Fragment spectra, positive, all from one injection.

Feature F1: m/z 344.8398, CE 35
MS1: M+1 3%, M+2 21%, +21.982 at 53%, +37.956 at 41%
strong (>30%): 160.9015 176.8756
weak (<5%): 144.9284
No annotation. Eluted at 980 s.

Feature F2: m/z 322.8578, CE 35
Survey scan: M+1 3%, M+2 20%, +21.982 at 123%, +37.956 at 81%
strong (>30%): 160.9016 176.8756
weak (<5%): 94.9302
No annotation. Eluted at 987 s.

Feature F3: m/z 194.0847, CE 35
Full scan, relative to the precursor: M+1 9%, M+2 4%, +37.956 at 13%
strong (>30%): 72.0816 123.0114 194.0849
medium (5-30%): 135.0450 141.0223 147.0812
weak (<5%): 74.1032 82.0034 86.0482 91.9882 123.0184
The ion is C7H16NO3S+. Another ion of the same compound would help confirm this. Eluted at 990 s.
Peaks: 72.0816: C4H10N+ (loss of C3H6O3S); 123.0114: C3H7O3S+ (loss of C4H9N); 194.0849: precursor

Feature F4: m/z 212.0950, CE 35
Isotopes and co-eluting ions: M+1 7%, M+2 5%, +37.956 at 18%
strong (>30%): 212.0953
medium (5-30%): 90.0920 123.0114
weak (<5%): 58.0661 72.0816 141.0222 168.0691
The ion is C7H18NO4S+. Likely class: Organic sulfonic acids and derivatives. Eluted at 997 s.
Peaks: 58.0661: C3H8N+ (loss of C4H10O4S); 72.0816: C4H10N+ (loss of C3H8O4S); 90.0920: C4H12NO+ (loss of C3H6O3S); 123.0114: C3H7O3S+ (loss of C4H11NO); 141.0222: C3H9O4S+ (loss of C4H9N); 168.0691: C5H14NO3S+ (loss of C2H4O); 212.0953: precursor

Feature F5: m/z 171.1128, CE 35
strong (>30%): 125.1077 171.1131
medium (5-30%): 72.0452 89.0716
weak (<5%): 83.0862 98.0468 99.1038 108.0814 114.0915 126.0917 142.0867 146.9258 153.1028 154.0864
The ion is C8H15N2O2+. Eluted at 1000 s.
Possible structures for C8H14N2O2 [M+H]+ (probability): 1,5-diazecane-2,6-dione, O=C1CCCCNC(=O)CCN1 (10%); other (90%)
Peaks: 72.0452: C3H6NO+ (loss of C5H9NO); 83.0862: C6H11+ (loss of C2H4N2O2); 89.0716: C3H9N2O+ (loss of C5H6O); 108.0814: C7H10N+ (loss of CH5NO2); 114.0915: C6H12NO+ (loss of C2H3NO); 125.1077: C7H13N2+ (loss of CH2O2); 126.0917: C7H12NO+ (loss of CH3NO); 142.0867: C7H12NO2+ (loss of CH3N); 153.1028: C8H13N2O+ (loss of H2O); 154.0864: C8H12NO2+ (loss of NH3); 171.1131: precursor

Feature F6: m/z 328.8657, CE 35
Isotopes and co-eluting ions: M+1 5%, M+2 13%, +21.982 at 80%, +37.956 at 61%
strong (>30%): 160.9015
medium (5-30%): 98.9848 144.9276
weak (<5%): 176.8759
No confident match or formula. Eluted at 1001 s.

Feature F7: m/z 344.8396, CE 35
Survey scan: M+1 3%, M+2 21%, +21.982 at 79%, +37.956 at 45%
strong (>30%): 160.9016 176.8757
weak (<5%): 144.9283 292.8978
No confident match or formula. Eluted at 1004 s.

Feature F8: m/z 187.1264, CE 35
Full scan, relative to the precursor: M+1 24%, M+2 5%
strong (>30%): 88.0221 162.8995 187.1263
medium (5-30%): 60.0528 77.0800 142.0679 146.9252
Not annotated. Eluted at 1011 s.

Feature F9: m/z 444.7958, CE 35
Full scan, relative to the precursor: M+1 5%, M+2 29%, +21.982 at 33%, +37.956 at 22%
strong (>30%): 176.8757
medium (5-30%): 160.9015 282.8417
Unknown. Eluted at 1011 s.

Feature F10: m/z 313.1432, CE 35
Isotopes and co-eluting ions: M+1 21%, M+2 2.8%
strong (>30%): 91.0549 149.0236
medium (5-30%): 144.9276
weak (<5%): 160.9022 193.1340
No annotation. Eluted at 1018 s.

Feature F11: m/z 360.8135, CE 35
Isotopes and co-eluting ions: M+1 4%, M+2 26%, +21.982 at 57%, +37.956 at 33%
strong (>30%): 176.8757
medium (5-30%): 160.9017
Unknown. Eluted at 1018 s.

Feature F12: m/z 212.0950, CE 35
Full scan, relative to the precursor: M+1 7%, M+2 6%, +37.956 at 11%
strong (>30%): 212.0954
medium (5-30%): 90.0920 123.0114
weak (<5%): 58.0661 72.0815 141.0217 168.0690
The ion is C7H18NO4S+. Likely class: Organic sulfonic acids and derivatives. Eluted at 1021 s.
Peaks: 58.0661: C3H8N+ (loss of C4H10O4S); 72.0815: C4H10N+ (loss of C3H8O4S); 90.0920: C4H12NO+ (loss of C3H6O3S); 123.0114: C3H7O3S+ (loss of C4H11NO); 141.0217: C3H9O4S+ (loss of C4H9N); 168.0690: C5H14NO3S+ (loss of C2H4O); 212.0954: precursor

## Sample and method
Species: Mus musculus
Mass spectrometer: Thermo Q Exactive Orbitrap
Genotype: Akita diabetic dam
Treatment: 13C-glucose infusion of dam for 3 hours
Material: fetal heart
Health: diabetic pregnancy (hyperglycemic)
Time: embryonic day 12
Dataset: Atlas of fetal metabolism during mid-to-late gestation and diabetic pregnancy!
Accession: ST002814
